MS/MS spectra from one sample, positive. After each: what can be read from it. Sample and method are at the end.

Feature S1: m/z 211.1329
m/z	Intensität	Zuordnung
67.0545	5	C5H7+
69.0701	13	C5H9+
71.0493	7	C4H7O+
81.0699	7	C6H9+
84.0808	5
85.0648	5	C5H9O+
91.0541	14	C7H7+
93.0698	15	C7H9+
95.0492	5	C6H7O+
105.0699	15	C8H9+
107.0854	9	C8H11+
109.0648	9	C7H9O+
119.0856	7	C9H11+ loss of C3H8O3
131.0856	8	C10H11+ loss of C2H8O3
133.1013	100	C10H13+ loss of C2H6O3
134.1046	13
135.1169	19
137.0598	7	C8H9O2+ loss of C4H10O
147.1169	24	C11H15+ loss of CH2O2 + H2O
151.0758	5	C9H11O2+ loss of C3H8O
151.1117	69	C10H15O+ loss of C2H4O2
152.1152	9
155.0702	19	C8H11O3+ loss of C4H8
165.1273	7	C11H17O+ loss of CH2O2
175.1116	15	C12H15O+ loss of 2 H2O
193.1224	31	C12H17O2+ loss of H2O
194.1261	5
211.1322	21	precursor
Result: Level 2: Jasmonic acid | C12H18O3 | [M+H]+ | CCC=CCC1C(=O)CCC1CC(=O)O. Class: Lipids and lipid-like molecules > Fatty Acyls. RT = 143 s

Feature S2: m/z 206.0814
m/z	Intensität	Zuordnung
84.0807	2
91.0541	5
118.0652	88	C8H8N+ loss of C3H4O3
119.0492	12
119.0686	9
119.0855	3
130.0653	66	C9H8N+ indolylmethyl (quinolinium)
131.0677	7
132.0810	19	C9H10N+ loss of C2H2O3
142.0651	3	C10H8N+ loss of CH2O2 + H2O
144.0810	14	C10H10N+ loss of CH2O3
145.0648	2
145.0844	2
146.0601	69	C9H8NO+ loss of C2H4O2
147.0443	11
147.0632	8
147.0806	3
160.0756	100	C10H10NO+ loss of CH2O2
161.0790	15
161.0960	3
162.0547	7
170.0600	39	C11H8NO+ loss of 2 H2O
171.0638	5
175.0391	15
188.0708	99	C11H10NO2+ loss of H2O
189.0743	18
192.0421	3
206.0813	56	precursor
Result: Neutral formula C11H11NO3 ([M+H]+); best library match Indolelactic acid, SMILES O=C(O)C(O)Cc1c[nH]c2ccccc12. Regioisomers cannot be ruled out by MS2. Compound class: Organoheterocyclic compounds > Indoles and derivatives. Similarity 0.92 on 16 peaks. RT = 152 s

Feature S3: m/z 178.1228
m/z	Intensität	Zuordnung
56.9654	3
58.0656	19	C3H8N+
67.0550	2
69.0707	2
81.0706	2	C6H9+ loss of C5H7NO
84.0812	4	C5H10N+ loss of C6H6O
88.0216	10
91.0541	15	C7H7+ loss of C4H9NO
93.0707	4	C7H9+ loss of C4H7NO
105.0711	6	C8H9+ loss of C3H7NO
107.0502	2
107.0864	2
108.0456	6	C6H6NO+ loss of C5H10
119.0493	52	C8H7O+ loss of C3H9N
119.0857	11	C9H11+ loss of C2H5NO
120.0538	5
120.0820	5	C8H10N+ loss of C3H6O
133.1013	10	C10H13+ loss of CH3NO
134.0974	3	C9H12N+ loss of C2H4O
147.0452	3
152.0726	4
155.9769	4
160.0989	2
161.0979	5
170.1139	2
172.9545	2
174.9869	2
178.1227	100	precursor
Result: Composition C11H16NO+; not identified further. Confidence 1.00. RT = 159 s.
Possible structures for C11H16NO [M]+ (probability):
(3-formylphenyl)methyl-trimethylazanium, C[N+](C)(C)Cc1cccc(C=O)c1 8%
(2-formylphenyl)methyl-trimethylazanium, C[N+](C)(C)Cc1ccccc1C=O 5%
other 87%

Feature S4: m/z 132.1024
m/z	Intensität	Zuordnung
60.0448	3
69.0344	1
69.0702	4	C5H9+ loss of CH5NO2
70.0660	2
72.9374	4
73.0292	1
86.0245	2
86.0610	2
86.0965	100	C5H12N+ loss of CH2O2
87.1007	8
88.0043	10
88.0227	4
89.0020	5
90.9486	2
91.0551	2
97.0094	9
97.0293	2
98.0073	5
99.0032	12
105.0699	5
113.9639	3
114.0564	2
115.9654	2
122.0194	27
132.1021	3	precursor
Result: Likely formula C6H13NO2 ([M+H]+, ion C6H14NO2+). Class: Carboxylic acids and derivatives. Confidence 0.99. RT = 164 s.
Possible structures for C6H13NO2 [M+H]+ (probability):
Leucine, CC(C)CC(N)C(=O)O 33%
Isoleucine, CCC(C)C(N)C(=O)O 8%
other 59%

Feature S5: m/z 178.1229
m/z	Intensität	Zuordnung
56.9656	4
58.0656	21	C3H8N+
59.0499	4	C3H7O+
59.0739	2
67.0549	2
79.0550	4	C6H7+ loss of C5H9NO
81.0700	6	C6H9+ loss of C5H7NO
88.0216	7
91.0542	17	C7H7+ loss of C4H9NO
93.0707	2
105.0710	5	C8H9+ loss of C3H7NO
108.0453	2
119.0492	49	C8H7O+ loss of C3H9N
119.0856	8	C9H11+ loss of C2H5NO
120.0537	4
120.0820	4	C8H10N+ loss of C3H6O
121.0657	2
133.1015	8	C10H13+ loss of CH3NO
134.0618	2
138.0931	3
147.0455	2
152.0721	2
155.9767	5
161.0974	2	C11H13O+ loss of NH3
161.1343	2
172.9540	3
175.0305	4
178.1226	100	precursor
Result: Composition C11H16NO+; not identified further. Confidence 1.00. RT = 174 s.
Possible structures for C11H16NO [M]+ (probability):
(2-formylphenyl)methyl-trimethylazanium, C[N+](C)(C)Cc1ccccc1C=O 16%
trimethyl(phenacyl)azanium, C[N+](C)(C)CC(=O)c1ccccc1 9%
(3-formylphenyl)methyl-trimethylazanium, C[N+](C)(C)Cc1cccc(C=O)c1 6%
other 69%

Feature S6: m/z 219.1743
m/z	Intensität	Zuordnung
84.0808	1
93.0698	1	C7H9+
95.0854	1
105.0698	1	C8H9+
107.0853	1
119.0855	1	C9H11+
121.1013	1	C9H13+ loss of C6H10O
133.1012	1	C10H13+ loss of C5H10O
161.0959	1
161.1323	1	C12H17+ loss of C3H6O
175.1485	1
203.1432	18	C14H19O+ loss of CH4
204.1466	3
219.1743	100	precursor
Result: Composition C15H23O+; not identified further. Confidence 1.00. RT = 187 s

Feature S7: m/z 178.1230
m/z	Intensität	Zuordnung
56.9655	1
58.0656	22	C3H8N+
81.0705	2
84.0818	1
88.0216	8
91.0542	20	C7H7+ loss of C4H9NO
93.0706	1
95.0863	2
105.0709	2	C8H9+ loss of C3H7NO
107.0867	1
108.0454	2	C6H6NO+ loss of C5H10
119.0493	48	C8H7O+ loss of C3H9N
119.0872	5
120.0459	1
120.0540	5
120.0822	5	C8H10N+ loss of C3H6O
121.0664	2
133.1030	4
134.0616	1
137.0613	2
138.0936	4
152.0724	2
155.9770	6
160.0983	1
161.1342	1
162.0928	2
172.9540	3
178.1226	100	precursor
Result: Composition C11H16NO+; not identified further. Confidence 1.00. RT = 192 s.
Possible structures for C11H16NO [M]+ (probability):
(3-formylphenyl)methyl-trimethylazanium, C[N+](C)(C)Cc1cccc(C=O)c1 27%
(2-formylphenyl)methyl-trimethylazanium, C[N+](C)(C)Cc1ccccc1C=O 27%
trimethyl(phenacyl)azanium, C[N+](C)(C)CC(=O)c1ccccc1 16%
(4-formylphenyl)methyl-trimethylazanium, C[N+](C)(C)Cc1ccc(C=O)cc1 4%
other 26%

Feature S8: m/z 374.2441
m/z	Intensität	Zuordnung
110.0713	19	C5H8N3+
156.0767	78	C6H10N3O2+
157.0806	5
203.1431	3
219.1743	100	C15H23O+
220.1776	19
374.2437	8	precursor
Result: Likely formula C21H31N3O3 ([M+H]+, ion C21H32N3O3+). Class: Carboxylic acids and derivatives. Confidence 0.98. RT = 193 s.
Possible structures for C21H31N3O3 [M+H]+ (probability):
CC(C)(C)c1cc(CNC(Cc2cnc[nH]2)C(=O)O)cc(C(C)(C)C)c1O (in silico) 20%
other 80%

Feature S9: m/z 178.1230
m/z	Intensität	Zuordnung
56.9655	2
58.0656	23	C3H8N+
59.0737	2
88.0216	9
91.0542	18	C7H7+ loss of C4H9NO
92.0579	2
93.0705	2
95.0861	2
105.0712	4	C8H9+ loss of C3H7NO
107.0863	2
108.0447	3	C6H6NO+ loss of C5H10
119.0492	61	C8H7O+ loss of C3H9N
119.0869	6	C9H11+ loss of C2H5NO
120.0458	2
120.0539	6
120.0818	2
121.1021	1
133.1028	7
135.1190	2
137.0611	1
137.0977	1
147.0440	18
151.1133	1
152.0718	2
155.9769	6
161.0980	6
172.9544	2
178.1227	100	precursor
Result: Composition C11H16NO+; not identified further. Confidence 1.00. RT = 203 s.
Possible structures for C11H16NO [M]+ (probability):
(2-formylphenyl)methyl-trimethylazanium, C[N+](C)(C)Cc1ccccc1C=O 16%
trimethyl(phenacyl)azanium, C[N+](C)(C)CC(=O)c1ccccc1 9%
(3-formylphenyl)methyl-trimethylazanium, C[N+](C)(C)Cc1cccc(C=O)c1 6%
other 69%

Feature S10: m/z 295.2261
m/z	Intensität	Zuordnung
55.0548	35	C4H7+
67.0545	75	C5H7+
69.0701	51	C5H9+
71.0858	100	C5H11+
79.0545	49	C6H7+
81.0699	85	C6H9+
83.0856	48	C6H11+
84.0816	33
91.0551	29	C7H7+
93.0699	64	C7H9+
95.0855	67	C7H11+
97.1013	80	C7H13+
99.0803	80	C6H11O+
105.0701	36	C8H9+
107.0855	56	C8H11+
109.1013	47	C8H13+
119.0858	40	C9H11+
121.1012	51	C9H13+
125.0963	83	C8H13O+
133.1012	43	C10H13+
135.1189	46
147.1185	33
151.1118	70	C10H15O+
161.1322	36	C12H17+
163.1138	32
189.1126	38
277.2155	100	C18H29O2+ loss of H2O
278.2239	33
Result: C18H30O3, seen as [M+H]+: FA 18:3;O. Only the carbons, unsaturation and extra oxygens of the chain are known. Belongs to fatty acid. RT = 213 s

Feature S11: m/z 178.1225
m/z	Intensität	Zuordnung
56.9656	1
58.0656	20	C3H8N+
59.0736	1
79.0548	1
81.0704	1
88.0217	8
91.0542	16	C7H7+ loss of C4H9NO
93.0708	2
95.0498	2
105.0707	4	C8H9+ loss of C3H7NO
107.0863	1
108.0452	2
117.0346	2
118.0378	1
119.0492	57	C8H7O+ loss of C3H9N
119.0869	4	C9H11+ loss of C2H5NO
120.0540	5
133.1029	4
134.0616	1
137.0610	2
145.0284	8
146.0320	7
147.0462	5
152.0724	1
155.9747	7
161.1337	1
172.9548	4
178.1227	100	precursor
Result: Composition C11H16NO+; not identified further. Confidence 1.00. RT = 216 s.
Possible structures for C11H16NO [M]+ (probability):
(2-formylphenyl)methyl-trimethylazanium, C[N+](C)(C)Cc1ccccc1C=O 16%
trimethyl(phenacyl)azanium, C[N+](C)(C)CC(=O)c1ccccc1 9%
(3-formylphenyl)methyl-trimethylazanium, C[N+](C)(C)Cc1cccc(C=O)c1 6%
other 69%

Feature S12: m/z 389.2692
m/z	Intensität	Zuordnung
57.0704	12	C4H9+
71.0857	13	C5H11+
81.0701	9	C6H9+
93.0698	7	C7H9+
95.0855	11	C7H11+
105.0699	4	C8H9+
107.0857	6	C8H11+
109.1024	5	C8H13+
119.0857	6	C9H11+
121.1015	6	C9H13+
131.0874	4
133.1015	7	C10H13+
135.1168	4	C10H15+
145.1014	7	C11H13+
147.1170	7	C11H15+
149.0234	100	C8H5O3+
157.1012	6	C12H13+
159.1167	8	C12H15+
161.1328	4
167.0341	11	C8H7O4+
211.1488	8	C16H19+
335.2364	11	C24H31O+ loss of 3 H2O
353.2471	29	C24H33O2+ loss of 2 H2O
354.2570	9
355.2646	6
361.2848	6
371.2586	18	C24H35O3+ loss of H2O
372.2682	5
Result: Composition C24H37O4+; not identified further. Confidence 1.00. RT = 216 s

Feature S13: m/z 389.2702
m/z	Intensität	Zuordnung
57.0704	11	C4H9+
71.0858	15	C5H11+
81.0700	11	C6H9+
93.0698	9	C7H9+
95.0855	14	C7H11+
105.0699	9	C8H9+
107.0855	13	C8H11+
119.0856	9	C9H11+
121.1027	10
133.1014	9	C10H13+
145.1013	14	C11H13+
147.1171	9	C11H15+
149.0234	100	C8H5O3+
157.1012	11	C12H13+
159.1168	14	C12H15+
167.0339	11	C8H7O4+
173.1350	9
197.1327	10	C15H17+
199.1482	9	C15H19+
211.1482	10	C16H19+
229.1587	10	C16H21O+
335.2364	23	C24H31O+ loss of 3 H2O
353.2471	57	C24H33O2+ loss of 2 H2O
354.2503	20
355.2624	11
371.2579	57	C24H35O3+ loss of H2O
372.2607	21
389.2701	14	precursor
Result: Composition C24H37O4+; not identified further. Class: Steroids and steroid derivatives. Confidence 1.00. RT = 227 s

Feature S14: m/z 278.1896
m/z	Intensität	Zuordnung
58.0655	4	C3H8N+ dimethyliminium
84.0808	11	C5H10N+
91.0542	41	C7H7+ benzyl/tropylium
92.0574	4
105.0699	34	C8H9+
106.0732	3
117.0699	31	C9H9+
118.0732	4
129.0699	3	C10H9+
141.0699	1	C11H9+
155.0854	9	C12H11+
156.0889	1
178.0776	3
179.0856	4	C14H11+ loss of C6H13N
191.0856	16	C15H11+ loss of C5H13N
192.0895	3
193.1014	2	C15H13+ loss of C5H11N
203.0856	1
204.0932	2
205.1012	7	C16H13+ loss of C4H11N
206.1045	1
207.1169	1	C16H15+ loss of C4H9N
218.1089	7
219.1122	2
231.1163	1
233.1322	45	C18H17+ loss of C2H7N
234.1355	11
278.1896	100	precursor
Result: [M+H]+, C20H23N, CN(C)CCC=C1c2ccccc2CCc2ccccc21, Amitriptyline [level 2]. (Dibenzocycloheptenes). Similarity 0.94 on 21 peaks. RT = 227 s

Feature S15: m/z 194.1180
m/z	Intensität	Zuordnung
58.0656	21	C3H8N+
67.0546	14	C5H7+
79.0550	6	C6H7+
81.0342	3	C5H5O+
81.0700	18	C6H9+
83.0862	3	C6H11+
91.0549	3	C7H7+
93.0699	16	C7H9+
95.0497	2
95.0856	13	C7H11+ loss of C4H5NO2
105.0710	6	C8H9+ loss of C3H7NO2
107.0502	3	C7H7O+ loss of C4H9NO
107.0867	9	C8H11+ loss of C3H5NO2
113.9648	3
121.1027	2
131.9759	2
133.1031	8
135.0442	62	C8H7O2+ loss of C3H9N
135.1185	10
136.0492	5
145.0305	10
149.1335	3
149.9627	3
159.1179	3
177.0548	17
177.1062	5
177.1294	3
194.1179	100	precursor
Result: Composition C11H16NO2+; not identified further. Confidence 1.00. RT = 228 s.
Possible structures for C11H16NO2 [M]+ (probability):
(4-carboxyphenyl)methyl-trimethylazanium, C[N+](C)(C)Cc1ccc(C(=O)O)cc1 30%
other 70%

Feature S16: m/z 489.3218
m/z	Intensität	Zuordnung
81.0701	45
93.0699	33
95.0855	72
105.0699	40	C8H9+
107.0855	58	C8H11+
109.1013	39	C8H13+
119.0857	80	C9H11+
121.1013	45	C9H13+
131.0858	36	C10H11+
133.1014	67	C10H13+
145.1013	87	C11H13+
147.1170	55	C11H15+
149.1326	39	C11H17+
157.1012	50	C12H13+
159.1168	81	C12H15+
161.1324	58	C12H17+
163.1481	37	C12H19+
171.1167	45	C13H15+
173.1327	100	C13H17+
175.1482	100	C13H19+
185.1326	60	C14H17+
187.1483	90	C14H19+
191.1431	36	C13H19O+
193.1588	43	C13H21O+
199.1485	71	C15H19+
201.1642	39	C15H21+
203.1432	31	C14H19O+
245.1536	35
Result: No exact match. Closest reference: Bridgesigenin A, CC1(CO)CC2C3=CCC4C5(C)CCC(O)C(C)(C)C5CCC4(C)C3(C)C3CC2(CC1O)C(=O)O3 ([M+H]+ 487.3418), shifted by +1.9793 (+O -CH2). Formula C29H44O6, [M+H]+. The link is tentative. RT = 229 s

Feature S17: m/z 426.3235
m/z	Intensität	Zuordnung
81.0700	8	C6H9+
95.0854	10	C7H11+
105.0700	6	C8H9+
107.0855	13	C8H11+
109.1024	6	C8H13+
114.0663	6
119.0856	11	C9H11+
121.1013	9	C9H13+
133.1014	12	C10H13+
135.1168	8	C10H15+
145.1013	10	C11H13+
147.1168	13	C11H15+
159.1169	12	C12H15+
161.1345	11
177.0545	7	C10H9O3+
211.1487	7	C16H19+
213.1637	8	C16H21+
247.1686	13
261.1848	11
337.2531	7	C24H33O+ loss of H11NO4
353.2472	20
354.2505	12
355.2628	64	C24H35O2+ loss of H9NO3
356.2660	22
371.2580	12
372.2621	9
373.2737	100	C24H37O3+ loss of 2 H2O + NH3
374.2768	31
Result: [M+NH4]+ of C24H40O5: cholic acid, CC(CCC(=O)O)C1CCC2C3C(O)CC4CC(O)CCC4(C)C3CC(O)C12C, or an isomer much like it. Class: Steroids and steroid derivatives. Confidence 0.95. RT = 232 s.
Possible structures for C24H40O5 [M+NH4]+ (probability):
cholic acid, CC(CCC(=O)O)C1CCC2C3C(O)CC4CC(O)CCC4(C)C3CC(O)C12C 44%
Muricholic acid, CC(CCC(=O)O)C1CCC2C3C(O)C(O)C4CC(O)CCC4(C)C3CCC12C 10%
CC(CCC(=O)O)C1C(O)CC2C3C(O)CC4CCCCC4(C)C3CC(O)C21C 7%
CC(CCC(=O)O)C1CC(O)C2C3CCC4CC(O)CCC4(C)C3C(O)CC12C 5%
1,3,12-Trihydroxycholan-24-oic acid, CC(CCC(=O)O)C1CCC2C3CCC4CC(O)CC(O)C4(C)C3CC(O)C12C 4%
other 30%

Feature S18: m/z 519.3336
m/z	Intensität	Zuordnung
81.0700	50	C6H9+
93.0708	47	C7H9+
95.0855	84	C7H11+
105.0700	54	C8H9+
107.0855	62	C8H11+
109.1012	53	C8H13+
119.0856	73	C9H11+
121.1013	79	C9H13+
133.1014	70	C10H13+
135.1168	44	C10H15+
145.1014	86	C11H13+
147.1167	63	C11H15+
157.1010	50	C12H13+
159.1166	87	C12H15+
161.1345	57
171.1167	47	C13H15+
173.1325	88	C13H17+
175.1483	100	C13H19+
185.1326	44	C14H17+
187.1482	96	C14H19+
197.1331	49	C15H17+
199.1482	59	C15H19+
215.1464	59
221.1569	44
233.1536	69	C15H21O2+
263.1677	46
483.3116	65	C30H43O5+ loss of 2 H2O
501.3214	58	C30H45O6+ loss of H2O
Result: Best ion formula, uncertain: C30H47O7+. Confidence 0.88. RT = 233 s

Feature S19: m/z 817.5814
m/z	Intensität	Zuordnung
81.0699	9	C6H9+
95.0854	5	C7H11+
105.0698	5	C8H9+
107.0854	4	C8H11+
109.1012	6	C8H13+
121.1012	5	C9H13+
133.1013	5	C10H13+
135.1169	7	C10H15+
145.1012	7	C11H13+
147.1168	11	C11H15+
149.1325	6	C11H17+
159.1167	24	C12H15+
161.1323	13	C12H17+
173.1324	9	C13H17+
175.1480	5	C13H19+
181.1223	4	C11H17O2+
185.1325	4	C14H17+
193.1224	4	C12H17O2+
199.1482	6	C15H19+
207.1379	4	C13H19O2+
213.1637	7	C16H21+
319.2413	6	C24H31+
337.2518	16	C24H33O+
338.2552	4
355.2628	100	C24H35O2+
356.2661	28
373.2733	46	C24H37O3+
374.2768	13
Result: Composition C48H81O10+; not identified further. Class: Steroids and steroid derivatives. Confidence 1.00. RT = 238 s.
Possible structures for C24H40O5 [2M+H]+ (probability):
Muricholic acid, CC(CCC(=O)O)C1CCC2C3C(O)C(O)C4CC(O)CCC4(C)C3CCC12C 30%
other 70%

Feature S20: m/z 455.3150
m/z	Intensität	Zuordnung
81.0700	58	C6H9+
93.0699	37	C7H9+
95.0854	100	C7H11+
105.0699	44	C8H9+
107.0855	71	C8H11+
109.1013	58	C8H13+
119.0855	64	C9H11+
121.1012	69	C9H13+
131.0872	35
133.1013	59	C10H13+
135.1169	45	C10H15+
145.1012	74	C11H13+
147.1168	53	C11H15+
149.1324	43	C11H17+
159.1167	78	C12H15+
161.0959	50
161.1323	62	C12H17+
171.1170	39	C13H15+
173.1325	91	C13H17+
175.1483	66	C13H19+
185.1324	46	C14H17+
187.1481	69	C14H19+
189.1276	70	C13H17O+
191.1431	46	C13H19O+
192.0117	43
199.1484	42	C15H19+
201.1639	55	C15H21+
215.1435	37
Result: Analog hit: Asiatic Acid | CC1CCC2(C(=O)O)CCC3(C)C(=CCC4C5(C)CC(O)C(O)C(C)(CO)C5CCC43C)C2C1C | [M+H-H2O]+ | delta -16.0313 | -CH4. That gives C29H43O4+. The scaffold is a hypothesis. RT = 241 s

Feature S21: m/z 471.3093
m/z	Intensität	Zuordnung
81.0700	51	C6H9+
93.0698	33	C7H9+
95.0855	90	C7H11+
105.0699	33	C8H9+
107.0855	58	C8H11+
109.1012	43	C8H13+
119.0857	61	C9H11+
121.1013	70	C9H13+
133.1013	58	C10H13+
135.1169	37	C10H15+
145.1013	56	C11H13+
147.1169	53	C11H15+
149.1325	40	C11H17+
159.1168	66	C12H15+
161.1324	57	C12H17+
163.1480	70	C12H19+
171.1168	26	C13H15+
173.1325	71	C13H17+
175.1482	65	C13H19+
185.1326	33
187.1482	100	C14H19+
189.1640	38	C14H21+
191.1432	36	C13H19O+
199.1483	31	C15H19+
201.1641	32
205.1587	26
407.2945	34
425.3055	30	C28H41O3+ loss of CH2O2
Result: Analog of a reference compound (CC1(C(=O)O)CCC2(C)CCC3(C)C(=C2C1)CC(=O)C1C2(C)CCC(=O)C(C)(C)C2CCC13C); mass difference +1.9793, +O -CH2. Formula C29H42O5, [M+H]+. The scaffold is a hypothesis. RT = 245 s

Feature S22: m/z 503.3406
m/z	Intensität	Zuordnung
81.0700	46	C6H9+
93.0698	37	C7H9+
95.0855	88	C7H11+
105.0698	47	C8H9+
107.0855	68	C8H11+
109.1012	47	C8H13+
119.0856	82	C9H11+
121.1012	62	C9H13+
131.0857	42	C10H11+
133.1013	62	C10H13+
135.1169	34	C10H15+
145.1013	84	C11H13+
147.1170	59	C11H15+
157.1011	51	C12H13+
159.1168	84	C12H15+
161.1324	44	C12H17+
171.1168	54	C13H15+
173.1325	100	C13H17+
175.1481	81	C13H19+
185.1326	48	C14H17+
187.1484	71	C14H19+
189.1639	38	C14H21+
199.1483	41	C15H19+
201.1641	45	C15H21+
221.1534	56	C14H21O2+
229.1585	40
247.1687	36	C16H23O2+
467.3195	33	C30H43O4+ loss of 2 H2O
Result: [M+H]+ of C30H46O6. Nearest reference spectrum ilexgeninA, CC1CCC2(C(=O)O)CCC3(C)C(=CCC4C5(C)CCC(O)C(C)(C(=O)O)C5CCC43C)C2C1(C)O; the fit is partial, so an isomer is as likely. (Lipids and lipid-like molecules > Prenol lipids). RT = 245 s

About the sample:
Organism or sample type: Mus musculus
Instrument: Q-Exactive
Study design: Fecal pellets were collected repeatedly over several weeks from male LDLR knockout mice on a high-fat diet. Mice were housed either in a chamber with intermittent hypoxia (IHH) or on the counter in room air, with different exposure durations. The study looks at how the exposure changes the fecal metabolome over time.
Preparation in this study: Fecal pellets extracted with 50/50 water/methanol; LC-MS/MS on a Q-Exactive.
Latitude and longitude as deposited: 32.84 N, 117.26 W
Cage: 12
Material: feces
Extract: 50/50 water/methanol
Treatment: room air control
Dose: 4 weeks
Setting: On counter
Time: collection 1
Genotype: LDLR knockout
Medium: high-fat diet
Study: Mouse Fecal Metabolites
